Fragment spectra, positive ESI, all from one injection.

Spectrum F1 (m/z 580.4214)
+++ (over 50%): 335.2583 [C21H35O3+], 211.1330 [C12H19O3+], 285.1699 [C15H25O5+], 67.0551 [C5H7+], 81.0706 [C6H9+], 545.3839 [C33H53O6+ loss of H2O + NH3], 193.1223 [C12H17O2+], 81.0342 [C5H5O+], 79.0550 [C6H7+], 95.0860 [C7H11+]. ++ (10 to 50%): 93.0705 [C7H9+], 91.0548 [C7H7+], 95.0497 [C6H7O+], 119.0859 [C9H11+].
Interpretation: Ion C33H58NO7+, likely [M+NH4]+ of C33H54O7; structure open. Energy setting: 27.5.

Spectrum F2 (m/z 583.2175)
+++ (over 50%): 151.0391 [C8H7O3+], 191.0703 [C11H11O3+], 137.0599 [C8H9O2+]. ++ (10 to 50%): 131.0493 [C9H7O+], 163.0752 [C10H11O2+], 387.1439 [C21H23O7+ loss of C10H12O4], 181.0497 [C9H9O4+], 151.0751 [C9H11O2+], 103.0547 [C8H7+], 263.0916 [C14H15O5+]. + (up to 10%): 167.0708 [C9H11O3+], 148.0518, 355.1173 [C20H19O6+], 318.1790.
Interpretation: Composition C31H35O11+; not identified further. Class: Furanoid lignans. Energy setting: 27.5.

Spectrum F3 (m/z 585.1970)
+++ (over 50%): 151.0391 [C8H7O3+]. + (up to 10%): 191.0702 [C11H11O3+], 181.0496 [C9H9O4+].
Interpretation: Ion formula probably C30H33O12+. Energy setting: 27.5.

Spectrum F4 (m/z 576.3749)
+++ (over 50%): 267.1590 [C15H23O4+], 81.0342 [C5H5O+], 459.2743 [C27H39O6+ loss of C2H15NO4]. ++ (10 to 50%): 477.2841 [C27H41O7+ loss of C2H13NO3], 91.0548 [C7H7+], 193.1225 [C12H17O2+], 95.0497 [C6H7O+], 299.1483 [C15H23O6+], 81.0706 [C6H9+], 105.0704 [C8H9+], 491.2602, 83.0862 [C6H11+], 285.1701 [C15H25O5+], 79.0549 [C6H7+].
Interpretation: Ion C29H54NO10+, likely [M+NH4]+ of C29H50O10; structure open. Energy setting: 27.5.

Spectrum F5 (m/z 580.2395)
+++ (over 50%): 323.1278 [C20H19O4+], 161.0599 [C10H9O2+], 291.1015 [C19H15O3+], 341.1384 [C20H21O5+], 309.1122 [C19H17O4+], 137.0599 [C8H9O2+]. ++ (10 to 50%): 259.0757 [C18H11O2+], 231.0805 [C17H11O+], 203.1796 [C15H23+], 105.0704 [C8H9+], 260.0834 [C18H12O2+•], 120.0812, 203.0856 [C16H11+], 263.1062 [C18H15O2+].
Interpretation: Composition C28H38NO12+; not identified further. Energy setting: 27.5.

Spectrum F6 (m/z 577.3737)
+++ (over 50%): 177.0546 [C10H9O3+]. ++ (10 to 50%): 145.0284 [C9H5O2+], 117.0549 [C5H9O3+], 117.0338 [C8H5O+]. + (up to 10%): 57.0343 [C3H5O+], 149.0598 [C9H9O2+], 89.0391 [C7H5+], 559.3642.
Interpretation: Ion C33H53O8+, likely [M+H]+ of C33H52O8; structure open. Class: Glycerolipids. Energy setting: 27.5.

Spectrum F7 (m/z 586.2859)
+++ (over 50%): 586.2855 [C28H44NO12+ precursor]. ++ (10 to 50%): 406.2223 [C22H32NO6+ loss of C6H12O6], 424.2331 [C22H34NO7+ loss of C6H10O5], 69.0343 [C4H5O+]. + (up to 10%): 85.0291 [C4H5O2+], 70.0660 [C4H8N+], 568.2758 [C28H42NO11+ loss of H2O], 380.2065 [C20H30NO6+], 182.1180 [C10H16NO2+], 227.1071 [C15H15O2+], 236.1644 [C14H22NO2+], 278.1759 [C16H24NO3+], 237.1122 [C13H17O4+], 308.1862 [C17H26NO4+].
Interpretation: Ion C28H44NO12+, likely [M+H]+ of C28H43NO12; structure open. Energy setting: 27.5.

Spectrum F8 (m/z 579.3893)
+++ (over 50%): 177.0547 [C10H9O3+], 145.0285 [C9H5O2+]. ++ (10 to 50%): 117.0338 [C8H5O+]. + (up to 10%): 149.0598 [C9H9O2+], 561.3795 [C33H53O7+ loss of H2O], 89.0393 [C7H5+].
Interpretation: Ion C33H55O8+, likely [M+H]+ of C33H54O8; structure open. Class: Cinnamic acids and derivatives. Energy setting: 27.5.
Possible structures for C33H54O8 [M+H]+ (probability): COc1cc(C=CC(=O)OCCCCCCCCCCCCCCCCCCCC(=O)OCC(O)CO)ccc1O (in silico): 20%; other: 80%

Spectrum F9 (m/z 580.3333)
+++ (over 50%): 97.0653 [C6H9O+], 81.0706 [C6H9+], 79.0549 [C6H7+], 269.1743 [C15H25O4+], 67.0550 [C5H7+], 69.0707 [C5H9+], 365.2316, 93.0705 [C7H9+]. ++ (10 to 50%): 91.0548 [C7H7+], 115.0757 [C6H11O2+], 107.0859 [C8H11+], 273.1851 [C18H25O2+], 105.0702 [C8H9+], 71.0499 [C4H7O+].
Interpretation: Ion C27H50NO12+, likely [M+NH4]+ of C27H46O12; structure open. Energy setting: 27.5.

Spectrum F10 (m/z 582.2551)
+++ (over 50%): 582.2543 [C28H40NO12+ precursor]. ++ (10 to 50%): 420.2018 [C22H30NO7+ loss of C6H10O5]. + (up to 10%): 85.0291 [C4H5O2+], 69.0343 [C4H5O+], 97.0290 [C5H5O2+], 402.1901 [C22H28NO6+ loss of C6H12O6], 61.0293 [C2H5O2+], 106.0656 [C7H8N+], 127.0392 [C6H7O3+], 273.1124 [C16H17O4+], 67.0551 [C5H7+], 236.1281 [C13H18NO3+], 91.0549 [C7H7+], 220.1334 [C13H18NO2+].
Interpretation: Ion C28H40NO12+, likely [M+H]+ of C28H39NO12; structure open. Class: Organooxygen compounds. Energy setting: 27.5.

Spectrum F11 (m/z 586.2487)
+++ (over 50%): 245.1173 [C15H17O3+], 151.0754 [C9H11O2+], 121.0650 [C8H9O+]. + (up to 10%): 85.0290 [C4H5O2+], 107.0495 [C7H7O+], 269.1174 [C17H17O3+], 93.0705 [C7H9+], 311.1274 [C19H19O4+], 91.0548 [C7H7+], 371.1492, 103.0547, 145.0497, 123.0807.
Interpretation: Ion C27H40NO13+, likely [M+NH4]+ of C27H36O13; structure open. Class: Stilbenes. Energy setting: 27.5.

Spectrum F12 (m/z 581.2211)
+++ (over 50%): 581.2199 [C26H38NaO13+ precursor]. ++ (10 to 50%): 537.2305 [C25H38NaO11+ loss of CO2], 433.2196 [C22H34NaO7+ loss of C4H4O6], 477.2098 [C23H34NaO9+ loss of C3H4O4]. + (up to 10%): 97.0654 [C6H9O+], 378.1640 [C18H27NaO7+•], 105.0703 [C8H9+], 161.0596 [C10H9O2+], 355.1548, 363.1425 [C17H24NaO7+], 373.1631 [C19H26NaO6+], 331.1564, 388.2119, 495.2229 [C25H35O10+ loss of CH3NaO3].
Interpretation: Ion C26H38NaO13+, likely [M+Na]+ of C26H38O13; structure open. Energy setting: 27.5.

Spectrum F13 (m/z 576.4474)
+++ (over 50%): 267.1590 [C15H23O4+], 299.2577 [C18H35O3+], 491.3734 [C30H51O5+ loss of CH11NO3], 81.0341 [C5H5O+]. ++ (10 to 50%): 57.0708 [C4H9+], 81.0706 [C6H9+], 71.0865 [C5H11+], 95.0496 [C6H7O+], 193.1221 [C12H17O2+], 95.0860 [C7H11+], 83.0863 [C6H11+], 67.0550 [C5H7+], 57.0343 [C3H5O+], 105.0703 [C8H9+].
Interpretation: Ion C31H62NO8+, likely [M+NH4]+ of C31H58O8; structure open. Energy setting: 27.5.

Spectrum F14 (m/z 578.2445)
+++ (over 50%): 145.1012 [C11H13+], 205.1224 [C13H17O2+], 215.1068 [C14H15O2+], 105.0703 [C8H9+]. ++ (10 to 50%): 233.1174 [C14H17O3+], 173.0963 [C12H13O+], 159.1170 [C12H15+], 187.1119 [C13H15O+], 381.2268 [C21H33O6+ loss of C4H7NO8], 337.1279 [C17H21O7+], 69.0343 [C4H5O+], 283.1541 [C15H23O5+], 131.0857 [C10H11+], 499.1820 [C23H31O12+ loss of C2H9NO2].
Interpretation: Ion C25H40NO14+, likely [M+NH4]+ of C25H36O14; structure open. Energy setting: 27.5.

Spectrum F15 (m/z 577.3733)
+++ (over 50%): 177.0547 [C10H9O3+]. ++ (10 to 50%): 145.0285 [C9H5O2+], 117.0338 [C8H5O+]. + (up to 10%): 149.0598 [C9H9O2+], 89.0391 [C7H5+].
Interpretation: Composition C33H53O8+; not identified further. Class: Glycerolipids. Energy setting: 27.5.

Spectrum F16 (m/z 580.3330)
+++ (over 50%): 81.0705 [C6H9+], 95.0860 [C7H11+], 279.2318 [C18H31O2+], 67.0550 [C5H7+]. ++ (10 to 50%): 109.1015 [C8H13+], 93.0704 [C7H9+], 123.1171 [C9H15+], 79.0549 [C6H7+], 121.1014 [C9H13+], 261.2214 [C18H29O+], 69.0707 [C5H9+], 55.0551 [C4H7+], 107.0859 [C8H11+], 83.0861 [C6H11+].
Interpretation: Ion C27H50NO12+, likely [M+NH4]+ of C27H46O12; structure open. Energy setting: 27.5.

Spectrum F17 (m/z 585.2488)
+++ (over 50%): 567.2384 [C35H35O7+ loss of H2O], 151.0755 [C9H11O2+], 150.0676 [C9H10O2+•], 165.0912 [C10H13O2+], 121.0651 [C8H9O+]. ++ (10 to 50%): 175.0756 [C11H11O2+], 313.1437 [C19H21O4+], 267.1018 [C17H15O3+], 269.1176 [C17H17O3+], 271.0970 [C16H15O4+], 299.1281 [C18H19O4+], 91.0548 [C7H7+], 535.2125 [C34H31O6+ loss of CH6O2], 121.0288 [C7H5O2+].
Interpretation: Composition C35H37O8+; not identified further. Energy setting: 27.5.

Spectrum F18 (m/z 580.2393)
+++ (over 50%): 177.0911 [C11H13O2+]. ++ (10 to 50%): 146.0727 [C10H10O+•], 121.0650 [C8H9O+]. + (up to 10%): 353.1382 [C21H21O5+], 117.0701 [C9H9+], 162.0676, 131.0495 [C9H7O+], 91.0546, 147.0804.
Interpretation: Ion C28H38NO12+, likely [M+NH4]+ of C28H34O12; structure open. Energy setting: 27.5.

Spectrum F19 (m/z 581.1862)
+++ (over 50%): 223.0600 [C11H11O5+]. ++ (10 to 50%): 151.0390 [C8H7O3+], 195.0653 [C10H11O4+], 163.0391 [C9H7O3+], 135.0441 [C8H7O2+], 107.0495 [C7H7O+], 178.0625 [C10H10O3+•], 91.0548 [C7H7+]. + (up to 10%): 219.0652 [C12H11O4+], 196.0732, 68.9979 [C3HO2+], 180.0418, 419.1337 [C21H23O9+ loss of C6H10O5], 79.0549 [C6H7+].
Interpretation: Composition C27H33O14+; not identified further. Energy setting: 27.5.

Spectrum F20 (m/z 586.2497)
+++ (over 50%): 245.1173 [C15H17O3+], 121.0650 [C8H9O+], 151.0754 [C9H11O2+]. ++ (10 to 50%): 131.0493 [C9H7O+], 209.0808 [C11H13O4+], 163.0753 [C10H11O2+], 161.0598 [C10H9O2+], 103.0547 [C8H7+], 85.0291 [C4H5O2+], 167.0704 [C9H11O3+], 107.0495 [C7H7O+], 149.0598 [C9H9O2+], 91.0547 [C7H7+]. + (up to 10%): 205.0861 [C12H13O3+].
Interpretation: Ion C27H40NO13+, likely [M+NH4]+ of C27H36O13; structure open. Energy setting: 27.5.
Possible structures for C27H36O13 [M+NH4]+ (probability): COc1cc(C=CCO)ccc1OC(CO)C(OC1OC(CO)C(O)C(O)C1O)c1cc(OC)c(O)c(OC)c1: 7%; Guaiacylglycerol beta-sinapyl ether 7-O-glucoside, COc1cc(C(OC2OC(CO)C(O)C(O)C2O)C(CO)Oc2c(OC)cc(C=CCO)cc2OC)ccc1O: 5%; other: 88%

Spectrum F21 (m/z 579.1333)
+++ (over 50%): 303.0499 [C15H11O7+]. ++ (10 to 50%): 85.0291 [C4H5O2+], 145.0496 [C6H9O4+], 127.0392 [C6H7O3+], 69.0343 [C4H5O+]. + (up to 10%): 81.0342 [C5H5O+], 97.0290 [C5H5O2+], 115.0394 [C5H7O3+], 109.0288 [C6H5O2+], 259.0817 [C11H15O7+], 229.0497 [C13H9O4+], 153.0184 [C7H5O4+], 137.0232 [C7H5O3+].
Interpretation: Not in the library, but it fragments like Quercetin 3-O-malonylglucoside (O=C(O)CC(=O)OCC1OC(Oc2c(-c3ccc(O)c(O)c3)oc3cc(O)cc(O)c3c2=O)C(O)C(O)C1O) offset by +28.0313 = +C2H4. 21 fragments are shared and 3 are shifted. That gives C26H26O15 ([M+H]+). The formula is firmer than the structure. Energy setting: 27.5.

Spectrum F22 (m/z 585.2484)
+++ (over 50%): 567.2374 [C35H35O7+ loss of H2O], 151.0753 [C9H11O2+], 150.0676 [C9H10O2+•], 165.0911 [C10H13O2+]. ++ (10 to 50%): 175.0755 [C11H11O2+], 121.0650 [C8H9O+], 313.1439 [C19H21O4+], 267.1016 [C17H15O3+], 269.1169 [C17H17O3+], 299.1277 [C18H19O4+], 535.2114 [C34H31O6+ loss of CH6O2], 91.0548 [C7H7+], 521.1953 [C33H29O6+ loss of C2H8O2], 254.0935 [C16H14O3+•].
Interpretation: Composition C35H37O8+; not identified further. Energy setting: 27.5.

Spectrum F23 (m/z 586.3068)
+++ (over 50%): 209.1537 [C13H21O2+]. ++ (10 to 50%): 121.1015 [C9H13+], 227.1642 [C13H23O3+], 191.1432 [C13H19O+], 95.0497 [C6H7O+], 133.1013 [C10H13+], 107.0859 [C8H11+], 173.1327 [C13H17+], 85.0290 [C4H5O2+], 93.0703 [C7H9+], 163.1486 [C12H19+], 153.0913 [C9H13O2+], 109.1016 [C8H13+], 109.0653 [C7H9O+].
Interpretation: Ion C25H48NO14+, likely [M+NH4]+ of C25H44O14; structure open. Energy setting: 27.5.

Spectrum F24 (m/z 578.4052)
+++ (over 50%): 335.2581 [C21H35O3+], 95.0862 [C7H11+], 93.0705 [C7H9+], 67.0551 [C5H7+], 81.0706 [C6H9+], 163.1118 [C11H15O+], 227.1278 [C12H19O4+], 543.3688 [C33H51O6+ loss of H2O + NH3]. ++ (10 to 50%): 135.1168 [C10H15+], 79.0549 [C6H7+], 283.1542 [C15H23O5+], 145.1012 [C11H13+], 107.0860 [C8H11+], 55.0552 [C4H7+].
Interpretation: Ion C33H56NO7+, likely [M+NH4]+ of C33H52O7; structure open. Energy setting: 27.5.

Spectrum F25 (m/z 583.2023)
+++ (over 50%): 91.0548 [C7H7+ benzyl/tropylium], 105.0703 [C8H9+ (piece *CCc1ccccc1)]. ++ (10 to 50%): 415.1405 [C22H23O8+ loss of C5H12O6], 391.1174, 379.1176, 367.1177, 337.1070, 433.1290 [C25H21O7+ loss of C2H14O7], 481.1491 [C26H25O9+ loss of CH10O5], 349.1073, 403.1163, 325.1077 [C19H17O5+], 409.1280, 313.1075 [C18H17O5+].
Interpretation: Neutral formula C27H34O14 ([M+H]+); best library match 1-[2,4,6-Trihydroxy-3,5-bis(beta-D-glucopyranosyl)phenyl]-3-phenyl-1-propanone, SMILES O=C(CCc1ccccc1)c1c(O)c(C2OC(CO)C(O)C(O)C2O)c(O)c(C2OC(CO)C(O)C(O)C2O)c1O. Compound class: Phenylpropanoids and polyketides > Linear 1,3-diarylpropanoids. Energy setting: 27.5.

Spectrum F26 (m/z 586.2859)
+++ (over 50%): 586.2855 [C28H44NO12+ precursor]. ++ (10 to 50%): 406.2223 [C22H32NO6+ loss of C6H12O6], 424.2331 [C22H34NO7+ loss of C6H10O5], 69.0343 [C4H5O+]. + (up to 10%): 85.0291 [C4H5O2+], 70.0660 [C4H8N+], 568.2758 [C28H42NO11+ loss of H2O], 380.2065 [C20H30NO6+], 182.1180 [C10H16NO2+], 227.1071 [C15H15O2+], 236.1644 [C14H22NO2+], 278.1759 [C16H24NO3+], 237.1122 [C13H17O4+], 308.1862 [C17H26NO4+].
Interpretation: Ion C28H44NO12+, likely [M+H]+ of C28H43NO12; structure open. Energy setting: 27.5.

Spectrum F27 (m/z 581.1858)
+++ (over 50%): 219.0288 [C11H7O5+], 261.0394 [C13H9O6+], 323.0911 [C19H15O5+], 365.1013. ++ (10 to 50%): 273.0394 [C14H9O6+], 207.0289 [C10H7O5+], 285.0391 [C15H9O6+], 431.1128 [C25H19O7+ loss of C2H14O7], 231.0288 [C12H7O5+], 377.1022, 413.1231 [C22H21O8+ loss of C5H12O6], 243.0286 [C13H7O5+], 189.0182, 443.1333 [C23H23O9+ loss of C4H10O5].
Interpretation: Ion C27H33O14+, likely [M+H]+ of C27H32O14; structure open. Energy setting: 27.5.
Possible structures for C27H32O14 [M+H]+ (probability): O=C1CC(c2ccccc2)Oc2c1c(O)c(C1OC(CO)C(O)C(O)C1O)c(O)c2C1OC(CO)C(O)C(O)C1O: 14%; O=C(C=Cc1ccccc1)c1c(O)c(C2OC(CO)C(O)C(O)C2O)c(O)c(C2OC(CO)C(O)C(O)C2O)c1O (in silico): 3%; other: 83%

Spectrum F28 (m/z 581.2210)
+++ (over 50%): 581.2203 [C26H38NaO13+ precursor]. ++ (10 to 50%): 537.2304 [C25H38NaO11+ loss of CO2], 388.2119, 433.2198 [C22H34NaO7+ loss of C4H4O6], 477.2101 [C23H34NaO9+ loss of C3H4O4]. + (up to 10%): 97.0653 [C6H9O+], 378.1653 [C18H27NaO7+•], 363.1416 [C17H24NaO7+], 81.0705 [C6H9+], 91.0548 [C7H7+], 287.1289 [C17H19O4+], 85.0290 [C4H5O2+], 105.0702 [C8H9+], 373.1646 [C21H25O6+].
Interpretation: Ion C26H38NaO13+, likely [M+Na]+ of C26H38O13; structure open. Energy setting: 27.5.

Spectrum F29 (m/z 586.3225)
+++ (over 50%): 85.0290 [C4H5O2+], 127.0391 [C6H7O3+], 105.0187 [C3H5O4+]. ++ (10 to 50%): 257.2264 [C19H29+], 69.0343 [C4H5O+], 87.0083 [C3H3O3+], 275.2371 [C19H31O+], 109.0288 [C6H5O2+], 97.0289 [C5H5O2+], 145.0496 [C6H9O4+], 231.0499 [C9H11O7+], 81.0342 [C5H5O+], 159.0289 [C6H7O5+], 99.0445 [C5H7O2+].
Interpretation: Ion C29H48NO11+, likely [M+NH4]+ of C29H44O11; structure open. Energy setting: 27.5.

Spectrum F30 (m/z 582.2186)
+++ (over 50%): 167.0703 [C9H11O3+]. ++ (10 to 50%): 373.1281 [C20H21O7+], 355.1175 [C20H19O6+], 385.1280 [C21H21O7+ loss of C6H15NO6], 201.0545 [C12H9O3+]. + (up to 10%): 85.0291 [C4H5O2+], 219.0651 [C12H11O4+], 231.0650 [C13H11O4+], 295.0962 [C18H15O4+], 263.0707 [C17H11O3+], 235.0750 [C16H11O2+], 337.1051, 123.0441 [C7H7O2+], 173.0602 [C11H9O2+].
Interpretation: Ion C27H36NO13+, likely [M+NH4]+ of C27H32O13; structure open. Energy setting: 27.5.

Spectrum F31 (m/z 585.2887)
+++ (over 50%): 585.2881 [C27H46NaO12+ precursor]. + (up to 10%): 497.2346 [C23H38NaO10+ loss of C4H8O2], 457.2043 [C20H34NaO10+ loss of C7H12O2], 471.2201 [C21H36NaO10+ loss of C6H10O2], 423.2366 [C21H36NaO7+ loss of C6H10O5], 259.0797 [C9H16NaO7+], 81.0708 [C6H9+], 85.0291 [C4H5O2+], 203.0529 [C6H12NaO6+], 331.1000 [C12H20NaO9+], 349.2001 [C20H29O5+], 93.0704 [C7H9+], 105.0707 [C8H9+], 109.0290 [C6H5O2+].
Interpretation: Ion C27H46NaO12+, likely [M+Na]+ of C27H46O12; structure open. Energy setting: 27.5.

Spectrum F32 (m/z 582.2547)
+++ (over 50%): 582.2543 [C28H40NO12+ precursor]. ++ (10 to 50%): 420.2016 [C22H30NO7+ loss of C6H10O5], 220.1333 [C13H18NO2+], 402.1912 [C22H28NO6+ loss of C6H12O6], 202.1227 [C13H16NO+]. + (up to 10%): 69.0343 [C4H5O+], 135.0806 [C9H11O+], 151.1119 [C10H15O+], 109.0652 [C7H9O+], 163.1119 [C11H15O+], 261.1124 [C15H17O4+], 85.0291 [C4H5O2+], 153.0187 [C7H5O4+], 97.0290 [C5H5O2+].
Interpretation: Composition C28H40NO12+; not identified further. Class: Organooxygen compounds. Energy setting: 27.5.

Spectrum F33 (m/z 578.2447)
+++ (over 50%): 173.0962 [C12H13O+], 215.1068 [C14H15O2+], 233.1173 [C14H17O3+]. ++ (10 to 50%): 145.1012 [C11H13+], 105.0703 [C8H9+], 187.1117 [C13H15O+], 121.0651 [C8H9O+], 133.0649 [C9H9O+], 337.1283 [C17H21O7+], 355.1389 [C17H23O8+], 159.1170 [C12H15+], 158.0727 [C11H10O+•], 205.1224 [C13H17O2+], 159.0806 [C11H11O+].
Interpretation: Ion C25H40NO14+, likely [M+NH4]+ of C25H36O14; structure open. Energy setting: 27.5.

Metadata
Species named by the depositors: Stemona japonica
Mass spectrometer: Q Exactive
Study: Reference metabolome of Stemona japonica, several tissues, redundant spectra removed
